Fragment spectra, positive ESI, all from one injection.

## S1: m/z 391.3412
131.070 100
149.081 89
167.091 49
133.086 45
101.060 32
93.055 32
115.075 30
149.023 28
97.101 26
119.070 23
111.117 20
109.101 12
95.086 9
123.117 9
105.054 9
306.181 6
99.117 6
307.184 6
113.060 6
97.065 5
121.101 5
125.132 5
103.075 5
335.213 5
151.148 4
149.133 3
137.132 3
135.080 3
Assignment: C22H47O5+; most likely C22H46O5 as [M+H]+. No structure assigned. (p = 0.98). Elutes at 1651 s.
Chance of each structure for C22H46O5 [M+H]+: CC(C)CCCC(C)CCCC(C)CCCOCC(O)COCC(O)CO: 26% | 3-(3-hexadecoxy-2-hydroxypropoxy)propane-1,2-diol, CCCCCCCCCCCCCCCCOCC(O)COCC(O)CO: 14% | something else: 60%

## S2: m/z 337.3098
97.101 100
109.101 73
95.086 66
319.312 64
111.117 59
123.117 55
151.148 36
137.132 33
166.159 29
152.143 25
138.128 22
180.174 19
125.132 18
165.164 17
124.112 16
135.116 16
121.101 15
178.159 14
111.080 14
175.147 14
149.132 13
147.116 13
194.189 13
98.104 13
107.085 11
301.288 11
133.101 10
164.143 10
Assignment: Peaks explained: 109.101 C8H13+, 97.101 C7H13+, 95.086 C7H11+. Ion formula C22H41O2+; adduct and structure open. (p = 1.00). Elutes at 1735 s.

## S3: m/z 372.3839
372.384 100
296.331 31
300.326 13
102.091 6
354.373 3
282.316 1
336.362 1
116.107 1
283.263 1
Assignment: Assigned ions: 300.326 C19H42NO+, 296.331 C20H42N+. C23H50NO2+; most likely C23H49NO2 as [M+H]+. No structure assigned. (p = 0.72). Elutes at 1817 s.

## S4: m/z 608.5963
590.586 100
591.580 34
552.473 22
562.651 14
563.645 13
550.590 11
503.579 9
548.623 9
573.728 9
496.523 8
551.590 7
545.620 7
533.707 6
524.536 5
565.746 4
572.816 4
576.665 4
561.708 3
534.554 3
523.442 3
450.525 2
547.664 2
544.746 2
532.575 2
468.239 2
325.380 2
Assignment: Main product ions: 590.586 C39H76NO2+, 550.590 C37H76NO+. Ion formula C39H78NO3+; adduct and structure open. (p = 0.92). Elutes at 1922 s.

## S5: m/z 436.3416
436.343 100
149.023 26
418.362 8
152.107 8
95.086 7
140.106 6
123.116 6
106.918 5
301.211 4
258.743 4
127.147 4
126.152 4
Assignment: Ion formula C26H46NO4+; adduct and structure open. Class: Benzene and substituted derivatives. (p = 0.99). Elutes at 2028 s.

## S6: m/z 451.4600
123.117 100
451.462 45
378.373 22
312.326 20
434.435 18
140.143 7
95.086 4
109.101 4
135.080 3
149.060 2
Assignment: C29H59N2O+; most likely C29H58N2O as [M+H]+. No structure assigned. (p = 0.89). Elutes at 2069 s.
Chance of each structure for C29H58N2O [M+H]+: CCCCCCCCCCCCCCCCCCCC(=O)NC1CC(C)(C)NC(C)(C)C1 (in silico): 19% | something else: 81%

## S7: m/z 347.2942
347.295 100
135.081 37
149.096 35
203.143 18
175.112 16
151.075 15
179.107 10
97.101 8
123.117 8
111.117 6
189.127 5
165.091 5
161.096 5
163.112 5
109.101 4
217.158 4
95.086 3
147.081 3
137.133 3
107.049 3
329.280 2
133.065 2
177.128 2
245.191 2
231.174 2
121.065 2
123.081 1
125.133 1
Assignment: Main product ions: 203.143 C14H19O+, 179.107 C11H15O2+, 175.112 C12H15O+, 151.075 C9H11O2+, 149.096 C10H13O+, 135.081 C9H11O+. Ion formula C23H39O2+; adduct and structure open. (p = 0.93). Elutes at 2125 s.

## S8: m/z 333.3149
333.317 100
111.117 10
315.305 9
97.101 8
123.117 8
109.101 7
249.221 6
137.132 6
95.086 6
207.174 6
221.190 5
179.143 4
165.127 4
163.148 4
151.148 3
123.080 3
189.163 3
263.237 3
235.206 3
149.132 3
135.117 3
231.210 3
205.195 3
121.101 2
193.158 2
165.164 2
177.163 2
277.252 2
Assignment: Ion formula C23H41O+; adduct and structure open. (p = 0.99). Elutes at 2147 s.

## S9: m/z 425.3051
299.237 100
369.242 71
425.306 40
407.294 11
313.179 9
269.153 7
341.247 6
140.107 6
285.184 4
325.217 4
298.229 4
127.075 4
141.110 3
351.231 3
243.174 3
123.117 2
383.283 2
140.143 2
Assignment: Ion formula C28H41O3+; adduct and structure open. (p = 0.94). Elutes at 2231 s.

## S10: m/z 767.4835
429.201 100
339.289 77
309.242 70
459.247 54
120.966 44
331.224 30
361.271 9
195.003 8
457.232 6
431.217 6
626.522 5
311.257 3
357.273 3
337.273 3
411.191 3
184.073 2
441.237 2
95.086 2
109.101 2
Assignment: C40H73NaO10P+; most likely C40H73O10P as [M+Na]+. No structure assigned. Class: Glycerophospholipids. (p = 0.93). Elutes at 2515 s.

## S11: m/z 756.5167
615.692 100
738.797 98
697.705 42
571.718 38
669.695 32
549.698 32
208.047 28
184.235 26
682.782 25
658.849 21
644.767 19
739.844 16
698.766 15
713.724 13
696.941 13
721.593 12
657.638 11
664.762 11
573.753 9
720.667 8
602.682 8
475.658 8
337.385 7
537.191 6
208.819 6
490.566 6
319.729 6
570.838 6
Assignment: Unassigned. Elutes at 2738 s.

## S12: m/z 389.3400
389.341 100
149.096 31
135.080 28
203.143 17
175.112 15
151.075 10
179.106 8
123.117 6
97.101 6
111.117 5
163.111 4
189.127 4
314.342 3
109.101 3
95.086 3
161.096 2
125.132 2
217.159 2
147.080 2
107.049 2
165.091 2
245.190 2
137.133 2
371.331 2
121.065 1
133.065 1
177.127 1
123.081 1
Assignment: Fragment formulas: 203.143 C14H19O+, 175.112 C12H15O+, 149.096 C10H13O+, 135.080 C9H11O+. Best ion formula, uncertain: C26H45O2+. (p = 0.77). Elutes at 2808 s.

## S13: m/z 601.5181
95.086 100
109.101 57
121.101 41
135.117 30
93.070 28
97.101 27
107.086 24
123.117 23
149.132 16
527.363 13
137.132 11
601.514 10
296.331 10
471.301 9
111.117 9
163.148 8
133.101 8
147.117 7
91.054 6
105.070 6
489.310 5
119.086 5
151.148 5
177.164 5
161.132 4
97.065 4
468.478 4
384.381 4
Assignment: Assigned ions: 135.117 C10H15+, 121.101 C9H13+, 109.101 C8H13+, 95.086 C7H11+. C39H69O4+; most likely C39H70O5 as [M+H-H2O]+. No structure assigned. Class: Glycerolipids. (p = 0.90). Elutes at 2838 s.

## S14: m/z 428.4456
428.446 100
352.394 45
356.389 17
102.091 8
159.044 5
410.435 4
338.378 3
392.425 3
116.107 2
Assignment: Fragment formulas: 356.389 C23H50NO+, 352.394 C24H50N+. Ion formula C27H58NO2+; adduct and structure open. (p = 0.97). Elutes at 2865 s.

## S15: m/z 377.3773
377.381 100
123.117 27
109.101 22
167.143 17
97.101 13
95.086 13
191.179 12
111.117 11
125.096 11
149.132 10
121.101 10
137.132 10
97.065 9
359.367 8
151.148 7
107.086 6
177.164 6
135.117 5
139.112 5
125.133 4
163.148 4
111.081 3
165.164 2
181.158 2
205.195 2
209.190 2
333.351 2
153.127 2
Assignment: Best ion formula, uncertain: C26H49O+. (p = 0.81). Elutes at 2910 s.

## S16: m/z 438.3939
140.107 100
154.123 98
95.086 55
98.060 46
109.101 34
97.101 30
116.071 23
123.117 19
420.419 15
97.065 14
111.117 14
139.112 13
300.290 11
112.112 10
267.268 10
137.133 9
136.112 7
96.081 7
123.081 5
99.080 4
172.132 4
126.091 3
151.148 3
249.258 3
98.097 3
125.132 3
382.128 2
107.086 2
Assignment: Main product ions: 154.123 C9H16NO+, 140.107 C8H14NO+, 95.086 C7H11+. C27H52NO3+; most likely C27H51NO3 as [M+H]+. No structure assigned. Class: Fatty Acyls. (p = 0.92). Elutes at 3021 s.
Chance of each structure for C27H51NO3 [M+H]+: CCCCCCCCCCCCCCCCCC(=O)ON1C(C)(C)CC(=O)CC1(C)C (in silico): 17% | something else: 83%

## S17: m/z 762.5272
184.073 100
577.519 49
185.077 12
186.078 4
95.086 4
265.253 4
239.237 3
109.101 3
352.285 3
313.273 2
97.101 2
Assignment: PS 34:1, C40H76NO10P, [M+H]+; phosphatidylserine by its class-specific fragments. Elutes at 3043 s.

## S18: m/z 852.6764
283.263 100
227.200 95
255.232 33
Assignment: Fragments: 283.263 C18H35O2+, 255.232 C16H31O2+, 227.200 C14H27O2+. C46H94NO12+; most likely C46H90O12 as [M+NH4]+. No structure assigned. Class: Glycerolipids. (p = 0.92). Elutes at 3080 s.
Chance of each structure for C46H90O12 [M+NH4]+: CCCCCCCCCCCCCCCC(=O)OCCOCCOCCOCCOCCOCCOCCOCCOCCOC(=O)CCCCCCCCCCC: 48% | CCCCCCCCCCCCCC(=O)OCCOCCOCCOCCOCCOCCOCCOCCOCCOC(=O)CCCCCCCCCCCCC (in silico): 6% | something else: 46%

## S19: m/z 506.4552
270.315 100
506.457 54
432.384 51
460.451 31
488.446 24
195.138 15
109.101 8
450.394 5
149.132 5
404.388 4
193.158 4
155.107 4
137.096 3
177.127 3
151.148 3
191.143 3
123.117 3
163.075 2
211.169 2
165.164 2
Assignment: C32H60NO3+; most likely C32H59NO3 as [M+H]+. No structure assigned. (p = 0.99). Elutes at 3123 s.

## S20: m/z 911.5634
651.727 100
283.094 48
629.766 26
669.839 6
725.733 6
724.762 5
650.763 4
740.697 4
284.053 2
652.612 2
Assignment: No annotation. Elutes at 3155 s.

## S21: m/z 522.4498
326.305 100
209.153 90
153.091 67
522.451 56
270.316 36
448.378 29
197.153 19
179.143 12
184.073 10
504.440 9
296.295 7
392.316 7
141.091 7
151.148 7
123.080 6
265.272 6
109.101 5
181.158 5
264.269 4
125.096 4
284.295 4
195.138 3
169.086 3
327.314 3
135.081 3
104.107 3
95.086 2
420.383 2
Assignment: C32H60NO4+; most likely C32H59NO4 as [M+H]+. No structure assigned. (p = 0.84). Elutes at 3214 s.

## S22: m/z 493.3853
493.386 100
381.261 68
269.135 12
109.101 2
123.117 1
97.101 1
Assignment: Fragments: 381.261 C20H38NaO5+, 269.135 C12H22NaO5+. C28H54NaO5+; most likely C28H54O5 as [M+Na]+. No structure assigned. (p = 0.96). Elutes at 3255 s.
Chance of each structure for C28H54O5 [M+Na]+: dioctyl 2-(8-hydroxyoctyl)-2-methylpropanedioate, CCCCCCCCOC(=O)C(C)(CCCCCCCCO)C(=O)OCCCCCCCC: 5% | 2-ethylhexyl 6-[6-(2-ethylhexoxy)-6-oxohexoxy]hexanoate, CCCCC(CC)COC(=O)CCCCCOCCCCCC(=O)OCC(CC)CCCC: 5% | something else: 90%

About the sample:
Species: Homo sapiens
MS platform: LTQ Orbitrap Velos
Study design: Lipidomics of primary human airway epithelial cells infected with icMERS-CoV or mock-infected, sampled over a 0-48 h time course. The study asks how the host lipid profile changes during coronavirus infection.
Time: 12 h
Treatment: mock infection
Material: primary human airway epithelial cells
Method: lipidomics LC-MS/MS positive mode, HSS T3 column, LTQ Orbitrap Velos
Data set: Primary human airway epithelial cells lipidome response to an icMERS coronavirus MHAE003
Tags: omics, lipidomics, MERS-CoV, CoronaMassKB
